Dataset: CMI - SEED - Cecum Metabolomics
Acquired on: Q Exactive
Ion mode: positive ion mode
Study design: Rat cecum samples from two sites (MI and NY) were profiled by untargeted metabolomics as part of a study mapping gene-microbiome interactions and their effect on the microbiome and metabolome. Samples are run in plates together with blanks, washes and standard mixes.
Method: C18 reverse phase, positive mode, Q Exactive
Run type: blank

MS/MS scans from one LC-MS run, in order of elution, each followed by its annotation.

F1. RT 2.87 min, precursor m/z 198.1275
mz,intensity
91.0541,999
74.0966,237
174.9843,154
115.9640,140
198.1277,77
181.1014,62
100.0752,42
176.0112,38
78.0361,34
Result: Ion formula C14H16N+; adduct and structure open. Class: Benzene and substituted derivatives.
Peak formulas, by exact mass: 91.0541 C7H7+ (loss of C7H9N) | 181.1014 C14H13+ (loss of NH3) | 198.1277 C14H16N+ precursor

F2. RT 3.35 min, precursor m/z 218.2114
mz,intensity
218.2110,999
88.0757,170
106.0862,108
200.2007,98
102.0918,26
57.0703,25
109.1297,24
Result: Ion formula C12H28NO2+; adduct and structure open.
Peak formulas, by exact mass: 57.0703 C4H9+ (loss of C8H19NO2) | 200.2007 C12H26NO+ (loss of H2O) | 218.2110 C12H28NO2+ precursor

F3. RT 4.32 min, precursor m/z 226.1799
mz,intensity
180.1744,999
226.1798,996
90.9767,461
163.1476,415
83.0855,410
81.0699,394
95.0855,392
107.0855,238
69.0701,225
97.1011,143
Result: Ion formula C13H24NO2+; adduct and structure open.
Peak formulas, by exact mass: 69.0701 C5H9+ (loss of C8H15NO2) | 81.0699 C6H9+ (loss of C7H15NO2) | 83.0855 C6H11+ (loss of C7H13NO2) | 95.0855 C7H11+ (loss of C6H13NO2) | 97.1011 C7H13+ (loss of C6H11NO2) | 107.0855 C8H11+ (loss of C5H13NO2) | 163.1476 C12H19+ (loss of CH5NO2) | 180.1744 C12H22N+ (loss of CH2O2) | 226.1798 C13H24NO2+ precursor

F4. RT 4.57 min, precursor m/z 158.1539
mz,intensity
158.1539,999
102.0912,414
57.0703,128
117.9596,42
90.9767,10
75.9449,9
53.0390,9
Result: Ion C9H20NO+, likely [M+H]+ of C9H19NO; structure open.
Peak formulas, by exact mass: 57.0703 C4H9+ (loss of C5H11NO) | 102.0912 C5H12NO+ (loss of C4H8) | 158.1539 C9H20NO+ precursor

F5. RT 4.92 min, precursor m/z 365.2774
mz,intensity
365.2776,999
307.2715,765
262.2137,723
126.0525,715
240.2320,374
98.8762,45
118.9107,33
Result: [M+Na]+ of C19H38N2O3: Lauramidopropyl betaine, CCCCCCCCCCCC(=O)NCCC[N+](C)(C)CC(=O)[O-], or an isomer much like it. Class: Carboxylic acids and derivatives.
Peak formulas, by exact mass: 126.0525 C4H9NNaO2+ | 240.2320 C15H30NO+ (loss of C4H8NNaO2) | 262.2137 C15H29NNaO+ (loss of C4H9NO2) | 307.2715 C17H36N2NaO+ (loss of C2H2O2) | 365.2776 C19H38N2NaO3+ precursor
Candidates for C19H38N2O3 [M+Na]+, with the chance of each: Lauramidopropyl betaine, CCCCCCCCCCCC(=O)NCCC[N+](C)(C)CC(=O)[O-] (0.94) | other (0.06)

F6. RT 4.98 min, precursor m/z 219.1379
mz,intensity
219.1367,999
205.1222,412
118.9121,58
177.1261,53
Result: Ion formula C14H19O2+; adduct and structure open.
Peak formulas, by exact mass: 205.1222 C13H17O2+ (loss of CH2) | 219.1367 C14H19O2+ precursor

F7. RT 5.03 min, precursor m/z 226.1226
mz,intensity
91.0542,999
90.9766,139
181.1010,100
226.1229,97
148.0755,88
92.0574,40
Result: Ion formula C15H16NO+; adduct and structure open.
Peak formulas, by exact mass: 91.0542 C7H7+ (loss of C8H9NO) | 148.0755 C9H10NO+ (loss of C6H6) | 181.1010 C14H13+ (loss of CH3NO) | 226.1229 C15H16NO+ precursor

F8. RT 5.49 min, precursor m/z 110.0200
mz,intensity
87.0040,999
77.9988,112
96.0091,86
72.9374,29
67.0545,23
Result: No annotation.

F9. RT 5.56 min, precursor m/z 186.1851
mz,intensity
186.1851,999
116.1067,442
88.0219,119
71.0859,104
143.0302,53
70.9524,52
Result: Ion C11H24NO+, likely [M+H]+ of C11H23NO; structure open.
Peak formulas, by exact mass: 71.0859 C5H11+ (loss of C6H13NO) | 116.1067 C6H14NO+ (loss of C5H10) | 186.1851 C11H24NO+ precursor

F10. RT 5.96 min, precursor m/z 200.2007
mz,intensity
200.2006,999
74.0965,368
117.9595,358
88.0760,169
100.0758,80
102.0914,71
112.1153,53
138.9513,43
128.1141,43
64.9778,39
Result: Ion C12H26NO+, likely [M+H]+ of C12H25NO; structure open. Class: Fatty Acyls.
Peak formulas, by exact mass: 74.0965 C4H12N+ (loss of C8H14O) | 88.0760 C4H10NO+ (loss of C8H16) | 100.0758 C5H10NO+ (loss of C7H16) | 102.0914 C5H12NO+ (loss of C7H14) | 200.2006 C12H26NO+ precursor
Candidates for C12H25NO [M+H]+, with the chance of each: N,N-diethyloctanamide, CCCCCCCC(=O)N(CC)CC (0.09) | Dodecanamide, CCCCCCCCCCCC(N)=O (0.07) | other (0.84)

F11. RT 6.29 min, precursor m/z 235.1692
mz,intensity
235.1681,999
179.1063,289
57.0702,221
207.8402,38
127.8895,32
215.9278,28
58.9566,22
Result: Ion C15H23O2+, likely [M+H]+ of C15H22O2; structure open.
Peak formulas, by exact mass: 57.0702 C4H9+ (loss of C11H14O2) | 179.1063 C11H15O2+ (loss of C4H8) | 235.1681 C15H23O2+ precursor
Candidates for C15H22O2 [M+H]+, with the chance of each: 3,5-Ditert-butyl-4-hydroxybenzaldehyde, CC(C)(C)c1cc(C=O)cc(C(C)(C)C)c1O (0.45) | 3,5-Di-tert-butylsalicylaldehyde, CC(C)(C)c1cc(C=O)c(O)c(C(C)(C)C)c1 (0.08) | 1-(4-butoxyphenyl)pentan-1-one, CCCCOc1ccc(C(=O)CCCC)cc1 (0.04) | other (0.43)

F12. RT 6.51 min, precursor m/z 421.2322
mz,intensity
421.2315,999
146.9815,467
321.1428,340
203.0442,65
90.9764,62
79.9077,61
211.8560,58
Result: Ion C18H39NaO7P+, likely [M+Na]+ of C18H39O7P; structure open. Class: Organic phosphoric acids and derivatives.
Peak formulas, by exact mass: 146.9815 C2H5NaO4P+ | 203.0442 C6H13NaO4P+ | 321.1428 C12H27NaO6P+ (loss of C6H12O) | 421.2315 C18H39NaO7P+ precursor
Candidates for C18H39O7P [M+Na]+, with the chance of each: Tri(butoxyethyl)phosphate, CCCCOCCOP(=O)(OCCOCCCC)OCCOCCCC (0.17) | other (0.83)

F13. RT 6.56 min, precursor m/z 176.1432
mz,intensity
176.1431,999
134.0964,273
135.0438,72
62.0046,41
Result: Ion formula C12H18N+; adduct and structure open.
Peak formulas, by exact mass: 134.0964 C9H12N+ (loss of C3H6) | 176.1431 C12H18N+ precursor

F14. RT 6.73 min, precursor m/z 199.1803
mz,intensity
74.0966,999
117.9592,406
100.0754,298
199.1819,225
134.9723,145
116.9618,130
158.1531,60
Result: Ion C11H23N2O+, likely [M+H]+ of C11H22N2O; structure open.
Peak formulas, by exact mass: 74.0966 C4H12N+ (loss of C7H11NO) | 100.0754 C5H10NO+ (loss of C6H13N) | 158.1531 C9H20NO+ (loss of C2H3N) | 199.1819 C11H23N2O+ precursor
Candidates for C11H22N2O [M+H]+, with the chance of each: 3-cyclohexyl-1,1-diethylurea, CCN(CC)C(=O)NC1CCCCC1 (0.35) | other (0.65)

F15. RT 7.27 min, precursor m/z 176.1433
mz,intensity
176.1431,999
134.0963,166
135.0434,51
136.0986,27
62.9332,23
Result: Ion formula C12H18N+; adduct and structure open.
Peak formulas, by exact mass: 134.0963 C9H12N+ (loss of C3H6) | 176.1431 C12H18N+ precursor

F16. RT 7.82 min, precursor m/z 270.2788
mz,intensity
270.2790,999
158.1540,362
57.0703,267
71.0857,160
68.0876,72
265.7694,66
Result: Ion C17H36NO+, likely [M+H]+ of C17H35NO; structure open.
Peak formulas, by exact mass: 57.0703 C4H9+ | 71.0857 C5H11+ (loss of C12H25NO) | 158.1540 C9H20NO+ (loss of C8H16) | 270.2790 C17H36NO+ precursor
Candidates for C17H35NO [M+H]+, with the chance of each: N,N-bis(2-ethylhexyl)formamide, CCCCC(CC)CN(C=O)CC(CC)CCCC (0.28) | N,N-dioctylformamide, CCCCCCCCN(C=O)CCCCCCCC (0.06) | N-octylnonanamide, CCCCCCCCNC(=O)CCCCCCCC (0.04) | other (0.62)

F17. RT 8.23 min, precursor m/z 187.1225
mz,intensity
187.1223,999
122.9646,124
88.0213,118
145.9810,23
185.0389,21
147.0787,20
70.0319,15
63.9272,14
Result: No confident match or formula.

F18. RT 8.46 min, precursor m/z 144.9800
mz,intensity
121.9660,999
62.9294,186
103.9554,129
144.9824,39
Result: No annotation.

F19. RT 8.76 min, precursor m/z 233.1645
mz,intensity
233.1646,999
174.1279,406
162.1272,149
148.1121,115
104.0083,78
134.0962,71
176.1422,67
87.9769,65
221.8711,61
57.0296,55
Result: Ion formula C14H21N2O+; adduct and structure open.
Peak formulas, by exact mass: 134.0962 C9H12N+ (loss of C5H9NO) | 148.1121 C10H14N+ (loss of C4H7NO) | 162.1272 C11H16N+ (loss of C3H5NO) | 174.1279 C12H16N+ (loss of C2H5NO) | 233.1646 C14H21N2O+ precursor

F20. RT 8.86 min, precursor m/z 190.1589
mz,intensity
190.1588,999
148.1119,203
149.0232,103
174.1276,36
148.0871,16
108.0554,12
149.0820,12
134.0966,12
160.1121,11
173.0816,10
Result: Ion formula C13H20N+; adduct and structure open.
Peak formulas, by exact mass: 134.0966 C9H12N+ (loss of C4H8) | 148.1119 C10H14N+ (loss of C3H6) | 160.1121 C11H14N+ (loss of C2H6) | 174.1276 C12H16N+ (loss of CH4) | 190.1588 C13H20N+ precursor
Candidates for C13H19N [M+H]+, with the chance of each: 3,3-dimethyl-6-propan-2-yl-1,2-dihydroindole, CC(C)c1ccc2c(c1)NCC2(C)C (0.04) | 2-methyl-8-propan-2-yl-1,2,3,4-tetrahydroquinoline, CC1CCc2cccc(C(C)C)c2N1 (0.04) | 3,3-dimethyl-7-propan-2-yl-1,2-dihydroindole, CC(C)c1cccc2c1NCC2(C)C (0.04) | other (0.88)

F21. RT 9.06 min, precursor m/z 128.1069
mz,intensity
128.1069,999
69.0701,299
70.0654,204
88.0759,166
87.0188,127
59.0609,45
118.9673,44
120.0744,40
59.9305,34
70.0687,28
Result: Ion formula C7H14NO+; adduct and structure open.
Peak formulas, by exact mass: 69.0701 C5H9+ (loss of C2H5NO) | 70.0654 C4H8N+ (loss of C3H6O) | 88.0759 C4H10NO+ (loss of C3H4) | 128.1069 C7H14NO+ precursor
Candidates for C7H13NO [M+H]+, with the chance of each: 1-acetylpiperidine, CC(=O)N1CCCCC1 (0.13) | other (0.87)

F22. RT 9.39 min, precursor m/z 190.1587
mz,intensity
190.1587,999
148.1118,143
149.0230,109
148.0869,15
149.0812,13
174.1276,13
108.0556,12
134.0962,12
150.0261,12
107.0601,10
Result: Ion formula C13H20N+; adduct and structure open.
Peak formulas, by exact mass: 134.0962 C9H12N+ (loss of C4H8) | 148.1118 C10H14N+ (loss of C3H6) | 174.1276 C12H16N+ (loss of CH4) | 190.1587 C13H20N+ precursor

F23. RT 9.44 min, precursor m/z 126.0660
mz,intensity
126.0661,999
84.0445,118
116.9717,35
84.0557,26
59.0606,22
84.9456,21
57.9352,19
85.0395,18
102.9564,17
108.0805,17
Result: Ion C5H8N3O+, likely [M+H]+ of C5H7N3O; structure open.
Peak formulas, by exact mass: 59.0606 C2H7N2+ (loss of C3HNO) | 84.0445 C4H6NO+ (loss of CH2N2) | 84.0557 C3H6N3+ (loss of C2H2O) | 85.0395 C3H5N2O+ (loss of C2H3N) | 126.0661 C5H8N3O+ precursor
Candidates for C5H7N3O [M+H]+, with the chance of each: 2-amino-4-hydroxy-6-methylpyrimidine, Cc1cc(O)nc(N)n1 (0.48) | other (0.52)

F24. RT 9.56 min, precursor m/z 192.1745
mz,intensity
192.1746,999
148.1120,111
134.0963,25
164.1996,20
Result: Ion formula C13H22N+; adduct and structure open.
Peak formulas, by exact mass: 134.0963 C9H12N+ (loss of C4H10) | 148.1120 C10H14N+ (loss of C3H8) | 192.1746 C13H22N+ precursor

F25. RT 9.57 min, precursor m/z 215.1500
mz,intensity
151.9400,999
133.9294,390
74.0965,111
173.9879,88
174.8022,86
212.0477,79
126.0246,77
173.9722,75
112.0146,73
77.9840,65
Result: No confident match or formula.

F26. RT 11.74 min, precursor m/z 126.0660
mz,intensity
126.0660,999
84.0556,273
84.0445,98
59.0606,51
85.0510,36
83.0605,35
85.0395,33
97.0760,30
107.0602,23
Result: Ion C5H8N3O+, likely [M+H]+ of C5H7N3O; structure open.
Peak formulas, by exact mass: 59.0606 C2H7N2+ (loss of C3HNO) | 83.0605 C4H7N2+ (loss of HNCO) | 84.0445 C4H6NO+ (loss of CH2N2) | 84.0556 C3H6N3+ (loss of C2H2O) | 85.0395 C3H5N2O+ (loss of C2H3N) | 126.0660 C5H8N3O+ precursor

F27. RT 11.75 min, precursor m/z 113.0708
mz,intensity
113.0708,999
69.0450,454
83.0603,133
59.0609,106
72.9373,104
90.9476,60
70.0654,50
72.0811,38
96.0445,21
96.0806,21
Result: Ion C5H9N2O+, likely [M+H]+ of C5H8N2O; structure open.
Peak formulas, by exact mass: 59.0609 C2H7N2+ (loss of C3H2O) | 69.0450 C3H5N2+ (loss of C2H4O) | 70.0654 C4H8N+ (loss of HNCO) | 83.0603 C4H7N2+ (loss of CH2O) | 96.0445 C5H6NO+ (loss of NH3) | 113.0708 C5H9N2O+ precursor
Candidates for C5H8N2O [M+H]+, with the chance of each: OCCn1ccnc1 (0.18) | other (0.82)

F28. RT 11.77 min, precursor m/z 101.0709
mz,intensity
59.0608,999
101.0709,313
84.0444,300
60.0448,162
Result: Ion C4H9N2O+, likely [M+H]+ of C4H8N2O; structure open.
Peak formulas, by exact mass: 59.0608 C2H7N2+ (loss of C2H2O) | 60.0448 C2H6NO+ (loss of C2H3N) | 84.0444 C4H6NO+ (loss of NH3) | 101.0709 C4H9N2O+ precursor

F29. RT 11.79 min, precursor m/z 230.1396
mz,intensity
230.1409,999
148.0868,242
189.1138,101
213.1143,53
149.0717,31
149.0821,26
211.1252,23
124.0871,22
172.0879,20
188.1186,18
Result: Ion formula C12H16N5+; adduct and structure open.
Peak formulas, by exact mass: 124.0871 C6H10N3+ (loss of C6H6N2) | 148.0868 C8H10N3+ (loss of C4H6N2) | 149.0821 C7H9N4+ (loss of C5H7N) | 188.1186 C11H14N3+ (loss of CH2N2) | 189.1138 C10H13N4+ (loss of C2H3N) | 213.1143 C12H13N4+ (loss of NH3) | 230.1409 C12H16N5+ precursor

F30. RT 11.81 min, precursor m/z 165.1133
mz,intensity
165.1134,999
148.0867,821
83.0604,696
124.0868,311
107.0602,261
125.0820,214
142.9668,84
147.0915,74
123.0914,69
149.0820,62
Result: Ion formula C8H13N4+; adduct and structure open.
Peak formulas, by exact mass: 83.0604 C4H7N2+ (loss of C4H6N2) | 107.0602 C6H7N2+ (loss of C2H6N2) | 123.0914 C7H11N2+ (loss of CH2N2) | 124.0868 C6H10N3+ (loss of C2H3N) | 125.0820 C5H9N4+ (loss of C3H4) | 148.0867 C8H10N3+ (loss of NH3) | 149.0820 C7H9N4+ (loss of CH4) | 165.1134 C8H13N4+ precursor
